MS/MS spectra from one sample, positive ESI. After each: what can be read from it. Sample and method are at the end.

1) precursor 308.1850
[154.1226, 100] [C9H16NO+]; [109.1012, 95] [C8H13+]; [137.0597, 43] [C8H9O2+]; [154.0863, 32] [C8H12NO2+]; [308.1855, 31] [C17H26NO4+ (precursor)]; [290.1749, 24] [C17H24NO3+ (loss of H2O)]; [137.0961, 22] [C9H13O+]; [180.0654, 17] [C9H10NO3+]; [152.0706, 17] [C8H10NO2+]; [109.0648, 11] [C7H9O+]
Annotation?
Ion formula C17H26NO4+; adduct and structure open. Observed at 4.3 min.
Ranked candidates for C17H27NO5 [M+H-H2O]+: 0.11 Alpiniamide C, CCC=C(C)C(O)C(C)C(=O)NCC(=O)C(C)=CC(C)C(=O)O; 0.89 other

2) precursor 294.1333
[235.0963, 100] [C13H15O4+ (loss of C2H5NO)]; [277.1068, 84] [C15H17O5+ (loss of NH3)]; [259.0963, 42] [C15H15O4+ (loss of H2O + NH3)]; [175.0752, 27] [C11H11O2+]; [249.1119, 25] [C14H17O4+ (loss of CH3NO)]; [217.0858, 22] [C13H13O3+ (loss of C2H7NO2)]; [165.0909, 17] [C10H13O2+]; [172.0603, 12] [C7H10NO4+]; [276.1228, 12] [C15H18NO4+ (loss of H2O)]; [278.1101, 7]
Identity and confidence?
Ion formula C15H20NO5+; adduct and structure open. Observed at 4.3 min.

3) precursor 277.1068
[175.0752, 100] [C11H11O2+]; [235.0963, 97] [C13H15O4+ (loss of C2H2O)]; [217.0858, 37] [C13H13O3+ (loss of C2H4O2)]; [249.1119, 36] [C14H17O4+ (loss of CO)]; [149.0596, 26] [C9H9O2+]; [259.0963, 20] [C15H15O4+ (loss of H2O)]; [189.0908, 14] [C12H13O2+ (loss of C3H4O3)]; [236.0996, 7]; [165.0909, 7] [C10H13O2+]; [277.1068, 7] [C15H17O5+ (precursor)]
Which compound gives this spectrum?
Ion formula C15H17O5+; adduct and structure open. May be an in-source fragment of scan 2. Observed at 4.3 min.

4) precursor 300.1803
[265.1434, 100] [C15H21O4+ (loss of H2O + NH3)]; [247.1329, 51] [C15H19O3+ (loss of 2 H2O + NH3)]; [259.0965, 25]; [241.0859, 14]; [229.1223, 13] [C15H17O2+ (loss of H9NO3)]; [283.1540, 11] [C15H23O5+ (loss of NH3)]; [219.1380, 10] [C14H19O2+ (loss of CH7NO3)]; [266.1468, 8]; [189.0908, 6] [C12H13O2+]; [217.0860, 5]
What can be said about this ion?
Ion formula C15H26NO5+; adduct and structure open. Observed at 4.3 min.

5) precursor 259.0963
[259.0965, 100] [C15H15O4+ (precursor)]; [241.0859, 48] [C15H13O3+ (loss of H2O)]; [149.0598, 29] [C9H9O2+]; [217.0860, 22] [C13H13O3+ (loss of C2H2O)]; [213.0910, 10] [C14H13O2+ (loss of CH2O2)]; [242.0892, 4]; [199.0753, 4] [C13H11O2+ (loss of C2H4O2)]; [189.0545, 3] [C11H9O3+ (loss of C4H6O)]; [191.0702, 3] [C11H11O3+ (loss of C4H4O)]; [218.0892, 3]
Which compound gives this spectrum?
Ion formula C15H15O4+; adduct and structure open. May be an in-source fragment. Observed at 4.3 min.

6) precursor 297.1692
[279.1590, 100] [C16H23O4+ (loss of H2O)]; [261.1485, 94] [C16H21O3+ (loss of 2 H2O)]; [247.1328, 92] [C15H19O3+ (loss of CH6O2)]; [237.1021, 63]; [229.1223, 56] [C15H17O2+ (loss of CH8O3)]; [279.1129, 56]; [219.1380, 36] [C14H19O2+ (loss of C2H6O3)]; [201.1273, 31] [C14H17O+ (loss of C2H8O4)]; [233.1536, 27] [C15H21O2+ (loss of CH2O2 + H2O)]; [261.1025, 26]
What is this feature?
Ion formula C16H25O5+; adduct and structure open. Observed at 4.4 min.

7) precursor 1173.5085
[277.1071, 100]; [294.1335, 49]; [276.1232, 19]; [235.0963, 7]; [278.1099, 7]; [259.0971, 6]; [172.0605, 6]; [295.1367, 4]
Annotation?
Unknown. Observed at 4.4 min.

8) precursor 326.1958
[109.1012, 100] [C8H13+]; [308.1855, 85] [C17H26NO4+ (loss of H2O)]; [152.0706, 67] [C8H10NO2+]; [137.0597, 55] [C8H9O2+]; [172.0968, 47] [C8H14NO3+]; [142.0499, 46] [C6H8NO3+]; [109.0648, 35] [C7H9O+]; [198.0760, 25] [C9H12NO4+]; [154.1226, 21] [C9H16NO+]; [166.1226, 20] [C10H16NO+]
What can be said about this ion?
Ion formula C17H28NO5+; adduct and structure open. Observed at 4.4 min.

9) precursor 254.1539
[254.1538, 100] [C17H20NO+ (precursor)]; [145.1012, 97] [C11H13+]; [160.0757, 16] [C10H10NO+ (loss of C7H10)]; [110.0600, 15] [C6H8NO+]; [172.0757, 12] [C11H10NO+ (loss of C6H10)]; [146.0600, 9] [C9H8NO+]; [184.0757, 7] [C12H10NO+ (loss of C5H10)]; [121.1011, 5] [C9H13+]; [133.1011, 5] [C10H13+]; [171.0678, 5]
Identity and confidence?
Ion formula C17H20NO+; adduct and structure open. Observed at 4.4 min.

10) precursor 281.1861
[264.1593, 100] [C15H22NO3+ (loss of NH3)]; [246.1488, 89] [C15H20NO2+ (loss of H2O + NH3)]; [247.1328, 57]; [229.1223, 55]; [218.1539, 14] [C14H20NO+ (loss of CH5NO2)]; [187.1117, 12] [C13H15O+ (loss of C2H10N2O2)]; [185.0960, 12] [C13H13O+ (loss of C2H12N2O2)]; [157.1012, 10] [C12H13+]; [219.1380, 10] [C14H19O2+ (loss of CH6N2O)]; [205.1223, 10] [C13H17O2+ (loss of C2H8N2O)]
Best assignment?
C15H25N2O3+; most likely C15H21NO3 as [M+NH4]+. No structure assigned. Observed at 4.5 min.
Ranked candidates for C15H21NO3 [M+NH4]+: 0.16 CC1CC(=CCC2CC(=O)NC(=O)C2)C(=O)C(C)C1; 0.84 other

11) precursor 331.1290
[269.1283, 100] [C16H17N2O2+ (loss of CH2O3)]; [271.1074, 92] [C15H15N2O3+ (loss of C2H4O2)]; [287.1388, 32] [C16H19N2O3+ (loss of CO2)]; [227.1178, 21] [C14H15N2O+]; [270.1123, 16] [C16H16NO3+ (loss of CH3NO2)]; [272.1132, 13]; [210.0912, 11] [C14H12NO+]; [270.1315, 10]; [252.1017, 8] [C16H14NO2+ (loss of CH5NO3)]; [285.1235, 6] [C16H17N2O3+ (loss of CH2O2)]
Annotation?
C17H19N2O5+; most likely C17H18N2O5 as [M+H]+. No structure assigned. Observed at 4.5 min.

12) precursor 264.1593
[229.1222, 100] [C15H17O2+ (loss of H2O + NH3)]; [247.1328, 99] [C15H19O3+ (loss of NH3)]; [246.1488, 74] [C15H20NO2+ (loss of H2O)]; [185.0960, 36] [C13H13O+ (loss of C2H9NO2)]; [187.1116, 34] [C13H15O+ (loss of C2H7NO2)]; [205.1223, 33] [C13H17O2+ (loss of C2H5NO)]; [159.1168, 27] [C12H15+]; [264.1592, 26] [C15H22NO3+ (precursor)]; [157.1012, 25] [C12H13+]; [123.0804, 20] [C8H11O+]
What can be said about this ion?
Ion formula C15H22NO3+; adduct and structure open. Observed at 4.6 min.

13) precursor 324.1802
[109.0648, 100] [C7H9O+]; [172.0967, 80] [C8H14NO3+]; [324.1798, 33] [C17H26NO5+ (precursor)]; [306.1697, 20] [C17H24NO4+ (loss of H2O)]; [153.0910, 15] [C9H13O2+]; [154.1226, 14] [C9H16NO+]; [154.0862, 12] [C8H12NO2+]; [109.1012, 9] [C8H13+]; [137.0596, 9] [C8H9O2+]; [265.1433, 9] [C15H21O4+ (loss of C2H5NO)]
Which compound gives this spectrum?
C17H26NO5+; most likely C17H25NO5 as [M+H]+. No structure assigned. Observed at 4.6 min.

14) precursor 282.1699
[247.1328, 100] [C15H19O3+ (loss of H2O + NH3)]; [246.1487, 61] [C15H20NO2+ (loss of 2 H2O)]; [265.1433, 60] [C15H21O4+ (loss of NH3)]; [229.1222, 59] [C15H17O2+ (loss of 2 H2O + NH3)]; [264.1593, 52] [C15H22NO3+ (loss of H2O)]; [205.1222, 46] [C13H17O2+ (loss of C2H7NO2)]; [219.1379, 22] [C14H19O2+ (loss of CH5NO2)]; [187.1117, 20] [C13H15O+ (loss of C2H9NO3)]; [123.0804, 16] [C8H11O+]; [201.1274, 14] [C14H17O+ (loss of CH7NO3)]
Annotation?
[M+H]+, C15H23NO4, CC1CC(C)C(=O)C(C(O)CC2CC(=O)N=C(O)C2)C1, Cycloheximide [level 2]. Class: Organoheterocyclic compounds / Piperidines. Observed at 4.6 min.

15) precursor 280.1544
[280.1543, 100] [C15H22NO4+ (precursor)]; [220.1332, 80] [C13H18NO2+ (loss of C2H4O2)]; [262.1437, 45] [C15H20NO3+ (loss of H2O)]; [224.1644, 18] [C13H22NO2+ (loss of C2O2)]; [114.0550, 16] [C5H8NO2+]; [109.1012, 10] [C8H13+]; [252.1594, 8] [C14H22NO3+ (loss of CO)]; [182.0812, 6] [C9H12NO3+ (loss of C6H10O)]; [221.1365, 5]; [263.1472, 5]
Best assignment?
Ion formula C15H22NO4+; adduct and structure open. Observed at 4.6 min.

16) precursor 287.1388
[287.1386, 100] [C16H19N2O3+ (precursor)]; [270.1124, 45] [C16H16NO3+ (loss of NH3)]; [227.1178, 37] [C14H15N2O+ (loss of C2H4O2)]; [272.1153, 35] [C15H16N2O3+•]; [210.0913, 24] [C14H12NO+ (loss of C2H7NO2)]; [224.1069, 16] [C15H14NO+ (loss of CH5NO2)]; [252.1017, 13] [C16H14NO2+ (loss of H2O + NH3)]; [269.1279, 11] [C16H17N2O2+ (loss of H2O)]; [179.1068, 6] [C11H15O2+]; [242.1173, 6] [C15H16NO2+ (loss of CH3NO)]
What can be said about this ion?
Ion formula C16H19N2O3+; adduct and structure open. May be an in-source fragment. Observed at 4.6 min.

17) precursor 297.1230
[227.1178, 100] [C14H15N2O+ (loss of C3H2O2)]; [255.1126, 88] [C15H15N2O2+ (loss of C2H2O)]; [269.1284, 86] [C16H17N2O2+ (loss of CO)]; [253.1334, 35] [C16H17N2O+ (loss of CO2)]; [297.1221, 26] [C17H17N2O3+ (precursor)]; [123.0803, 18] [C8H11O+]; [279.1112, 14] [C17H15N2O2+ (loss of H2O)]; [261.1489, 13]; [279.1584, 12]; [237.1019, 11] [C15H13N2O+ (loss of C2H4O2)]
Best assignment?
Ion formula C17H17N2O3+; adduct and structure open. Observed at 4.6 min.

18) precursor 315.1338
[269.1282, 100] [C16H17N2O2+ (loss of CH2O2)]; [227.1178, 95] [C14H15N2O+ (loss of C3H4O3)]; [287.1389, 85] [C16H19N2O3+ (loss of CO)]; [297.1230, 63] [C17H17N2O3+ (loss of H2O)]; [255.1125, 54] [C15H15N2O2+ (loss of C2H4O2)]; [270.1124, 30] [C16H16NO3+ (loss of CH3NO)]; [253.1332, 24] [C16H17N2O+ (loss of CH2O3)]; [272.1154, 20] [C15H16N2O3+•]; [279.1590, 20]; [210.0911, 18] [C14H12NO+]
Identity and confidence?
C17H19N2O4+; most likely C17H18N2O4 as [M+H]+. No structure assigned. Observed at 4.7 min.
Ranked candidates for C17H18N2O4 [M+H]+: 0.18 C=CC1=C(C)C(=O)NC1=Cc1[nH]c(C=O)c(CCC(=O)O)c1C; 0.09 C=CC1=C(C)C(=Cc2[nH]c(C=O)c(CCC(=O)O)c2C)NC1=O; 0.73 other

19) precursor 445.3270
[116.0706, 100] [C5H10NO2+]; [162.0761, 87] [C6H12NO4+]; [427.3167, 86] [C23H43N2O5+ (loss of H2O)]; [144.0655, 25] [C6H10NO3+]; [266.2478, 25] [C17H32NO+]; [409.3061, 20] [C23H41N2O4+ (loss of 2 H2O)]; [428.3200, 12]; [249.2213, 7] [C17H29O+]; [231.2107, 5] [C17H27+]; [284.2583, 5] [C17H34NO2+]
Which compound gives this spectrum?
Tentative composition C23H45N2O6+. Observed at 4.7 min.

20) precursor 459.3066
[116.0706, 100] [C5H10NO2+]; [162.0762, 83] [C6H12NO4+]; [280.2271, 39] [C17H30NO2+]; [459.3065, 36] [C23H43N2O7+ (precursor)]; [144.0656, 27] [C6H10NO3+]; [252.2322, 27] [C16H30NO+]; [235.2056, 20] [C16H27O+]; [263.2005, 18] [C17H27O2+]; [395.2907, 18] [C22H39N2O4+ (loss of CH2O2 + H2O)]; [298.2377, 15] [C17H32NO3+]
Which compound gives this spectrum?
C23H43N2O7+; most likely C23H42N2O7 as [M+H]+. No structure assigned. Observed at 4.9 min.

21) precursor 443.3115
[116.0706, 100] [C5H10NO2+]; [162.0761, 79] [C6H12NO4+]; [282.2427, 60] [C17H32NO2+]; [443.3117, 52] [C23H43N2O6+ (precursor)]; [265.2162, 49] [C17H29O2+]; [300.2533, 37] [C17H34NO3+]; [144.0655, 26] [C6H10NO3+]; [425.3014, 14] [C23H41N2O5+ (loss of H2O)]; [219.2108, 12] [C16H27+]; [229.1951, 9] [C17H25+]
What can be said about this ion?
Tentative composition C23H43N2O6+. Observed at 4.9 min.

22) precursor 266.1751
[248.1645, 100] [C15H22NO2+ (loss of H2O)]; [203.1430, 49] [C14H19O+ (loss of CH5NO2)]; [161.1325, 44] [C12H17+]; [266.1750, 39] [C15H24NO3+ (precursor)]; [221.1536, 31] [C14H21O2+ (loss of CH3NO)]; [231.1380, 30] [C15H19O2+ (loss of H2O + NH3)]; [189.1273, 15] [C13H17O+ (loss of C2H7NO2)]; [220.1696, 13] [C14H22NO+ (loss of CH2O2)]; [185.1325, 12] [C14H17+ (loss of CH7NO3)]; [230.1539, 12] [C15H20NO+ (loss of 2 H2O)]
What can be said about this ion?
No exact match. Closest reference: Cycloheximide, CC1CC(C)C(=O)C(C(O)CC2CC(=O)N=C(O)C2)C1 ([M+H]+ 282.1700), shifted by -15.9949 (-O). 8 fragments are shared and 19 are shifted. That gives C15H23NO3 ([M+H]+). The scaffold is a hypothesis. Observed at 4.9 min.

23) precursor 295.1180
[235.0965, 100] [C13H15O4+ (loss of C2H4O2)]; [277.1071, 45] [C15H17O5+ (loss of H2O)]; [175.0754, 35] [C11H11O2+]; [259.0965, 30] [C15H15O4+ (loss of 2 H2O)]; [249.1121, 27] [C14H17O4+ (loss of CH2O2)]; [217.0860, 20] [C13H13O3+ (loss of C2H6O3)]; [236.0999, 10]; [278.1104, 9]; [149.0597, 8] [C9H9O2+]; [123.0804, 7] [C8H11O+]
Which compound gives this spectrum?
C15H19O6+; most likely C15H18O6 as [M+H]+. No structure assigned. Observed at 4.9 min.
Ranked candidates for C15H18O6 [M+H]+: 0.09 2,2,3,3,4-pentaacetylcyclopentan-1-one, CC(=O)C1CC(=O)C(C(C)=O)(C(C)=O)C1(C(C)=O)C(C)=O; 0.08 Cc1cc(C)c(O)c(C(=O)CC(CC(=O)O)CC(=O)O)c1 (in silico); 0.83 other

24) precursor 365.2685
[175.1482, 100] [C13H19+]; [125.1325, 91] [C9H17+]; [193.1587, 83] [C13H21O+]; [109.1012, 83] [C8H13+]; [149.1325, 61] [C11H17+]; [121.1012, 53] [C9H13+]; [155.1067, 52] [C9H15O2+]; [133.1012, 45] [C10H13+]; [137.0961, 43] [C9H13O+]; [135.1169, 40] [C10H15+]
Identity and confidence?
Ion formula C22H37O4+; adduct and structure open. Observed at 5.0 min.

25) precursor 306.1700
[199.1116, 100] [C14H15O+]; [171.1168, 64] [C13H15+]; [159.1168, 59] [C12H15+]; [176.0706, 42] [C10H10NO2+]; [134.0600, 31] [C8H8NO+]; [147.1168, 26] [C11H15+]; [105.0699, 26] [C8H9+]; [228.1384, 26] [C15H18NO+ (loss of C2H6O3)]; [143.0855, 25] [C11H11+]; [119.0855, 22] [C9H11+]
Best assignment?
C17H24NO4+; most likely C17H23NO4 as [M+H]+. No structure assigned. Observed at 5.1 min.

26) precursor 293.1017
[233.0808, 100] [C13H13O4+ (loss of C2H4O2)]; [201.0909, 39] [C13H13O2+ (loss of C2H4O4)]; [215.0702, 37] [C13H11O3+ (loss of C2H6O3)]; [187.0753, 22] [C12H11O2+]; [163.0753, 15] [C10H11O2+]; [113.0233, 12] [C5H5O3+]; [235.0964, 11] [C13H15O4+ (loss of C2H2O2)]; [123.0804, 11] [C8H11O+]; [275.0913, 10] [C15H15O5+ (loss of H2O)]; [277.1069, 9]
What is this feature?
C15H17O6+; most likely C15H16O6 as [M+H]+. No structure assigned. Observed at 5.1 min.
Ranked candidates for C15H16O6 [M+H]+: 0.12 Phenatic acid B, Cc1cc(C)c(O)c(C(=O)C2OC(=O)CC2CC(=O)O)c1; 0.88 other

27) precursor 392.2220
[392.2220, 100] [C25H30NO3+ (precursor)]; [240.1746, 18] [C17H22N+]; [284.1280, 3] [C17H18NO3+]; [145.1010, 2] [C11H13+]; [241.1776, 2]; [121.1011, 2] [C9H13+]; [134.0963, 2] [C9H12N+]; [286.1439, 1] [C17H20NO3+]; [123.0803, 1] [C8H11O+]; [113.0598, 1] [C6H9O2+]
Which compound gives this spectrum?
Tentative composition C25H30NO3+. Observed at 5.1 min.

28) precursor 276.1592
[138.0549, 100] [C7H8NO2+]; [159.1169, 79] [C12H15+]; [187.1117, 31] [C13H15O+ (loss of C3H7NO2)]; [168.0655, 28] [C8H10NO3+]; [126.0549, 26] [C6H8NO2+]; [144.0655, 22] [C6H10NO3+]; [145.1012, 19] [C11H13+]; [161.1325, 14] [C12H17+]; [186.0760, 13]; [216.1383, 12] [C14H18NO+ (loss of C2H4O2)]
What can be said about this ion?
C16H22NO3+; most likely C16H21NO3 as [M+H]+. No structure assigned. Observed at 5.4 min.

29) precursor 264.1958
[109.1013, 100] [C8H13+]; [264.1958, 86] [C16H26NO2+ (precursor)]; [166.1227, 46] [C10H16NO+ (loss of C6H10O)]; [128.1070, 44] [C7H14NO+]; [110.0965, 35] [C7H12N+]; [111.0805, 27] [C7H11O+]; [108.0808, 22] [C7H10N+]; [137.0961, 21] [C9H13O+]; [154.1227, 20] [C9H16NO+]; [111.1168, 13] [C8H15+]
Best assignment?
Ion formula C16H26NO2+; adduct and structure open. Observed at 5.4 min.

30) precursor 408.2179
[408.2170, 100] [C25H30NO4+ (precursor)]; [390.2063, 45] [C25H28NO3+ (loss of H2O)]; [362.2114, 45] [C24H28NO2+ (loss of CH2O2)]; [372.1958, 9] [C25H26NO2+ (loss of 2 H2O)]; [391.2098, 8]; [346.2168, 8] [C24H28NO+ (loss of CH2O3)]; [113.0597, 7] [C6H9O2+]; [101.0598, 7] [C5H9O2+]; [240.1746, 7] [C17H22N+]; [115.0755, 6] [C6H11O2+]
What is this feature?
Tentative composition C25H30NO4+. Observed at 5.4 min.

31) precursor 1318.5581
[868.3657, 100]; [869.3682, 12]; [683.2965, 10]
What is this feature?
No confident match or formula. Observed at 6.0 min.

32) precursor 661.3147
[358.1720, 100]; [329.1455, 66]; [484.2032, 63] [C20H30N5O9+]; [429.2092, 56]; [272.1240, 49]; [128.0705, 49] [C6H10NO2+]; [501.2302, 45]; [144.0655, 29] [C6H10NO3+]; [390.1983, 27]; [185.0920, 26] [C8H13N2O3+]
What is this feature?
C26H45N8O12+; most likely C26H44N8O12 as [M+H]+. No structure assigned. Class: Carboxylic acids and derivatives. Observed at 6.0 min.

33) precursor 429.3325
[116.0706, 100] [C5H10NO2+]; [162.0761, 86] [C6H12NO4+]; [268.2634, 40] [C17H34NO+]; [144.0656, 36] [C6H10NO3+]; [429.3323, 18] [C23H45N2O5+ (precursor)]; [292.1362, 9]; [251.2371, 8] [C17H31O+]; [123.0805, 6] [C8H11O+]; [411.3220, 6] [C23H43N2O4+ (loss of H2O)]; [286.2738, 5] [C17H36NO2+]
Identity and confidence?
C23H45N2O5+; most likely C23H44N2O5 as [M+H]+. No structure assigned. Class: Carboxylic acids and derivatives. Observed at 6.7 min.

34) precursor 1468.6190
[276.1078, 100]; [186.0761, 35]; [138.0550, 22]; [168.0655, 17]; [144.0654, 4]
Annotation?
No annotation. Observed at 7.0 min.

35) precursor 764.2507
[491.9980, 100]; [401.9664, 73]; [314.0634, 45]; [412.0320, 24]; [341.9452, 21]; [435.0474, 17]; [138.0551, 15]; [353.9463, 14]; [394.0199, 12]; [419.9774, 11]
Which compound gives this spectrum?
Unknown. Observed at 7.0 min.

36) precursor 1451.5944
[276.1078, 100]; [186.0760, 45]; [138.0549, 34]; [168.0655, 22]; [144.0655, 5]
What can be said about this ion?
No annotation. Observed at 7.0 min.

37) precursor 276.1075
[138.0549, 100] [C7H8NO2+]; [168.0655, 21] [C8H10NO3+]; [144.0654, 18] [C6H10NO3+]; [126.0549, 14] [C6H8NO2+]; [186.0760, 13] [C8H12NO4+ (loss of C3H6O3)]
What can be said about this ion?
Ion formula C11H18NO7+; adduct and structure open. Class: Organooxygen compounds. Observed at 7.3 min.

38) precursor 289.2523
[289.2524, 100] [C20H33O+ (precursor)]; [109.1012, 76] [C8H13+]; [271.2419, 67] [C20H31+ (loss of H2O)]; [149.1325, 61] [C11H17+]; [121.1011, 51] [C9H13+]; [163.1481, 49] [C12H19+]; [107.0855, 48] [C8H11+]; [135.1167, 45] [C10H15+]; [123.1167, 44] [C9H15+]; [161.1324, 38] [C12H17+]
Which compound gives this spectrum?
Ion formula C20H33O+; adduct and structure open. Observed at 7.4 min.

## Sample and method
Species: Streptomyces sp.
Instrument: Q Exactive
Time: 14 days
Material: culture extract
Medium: ISP-2 agar
Extract: methanol
Method: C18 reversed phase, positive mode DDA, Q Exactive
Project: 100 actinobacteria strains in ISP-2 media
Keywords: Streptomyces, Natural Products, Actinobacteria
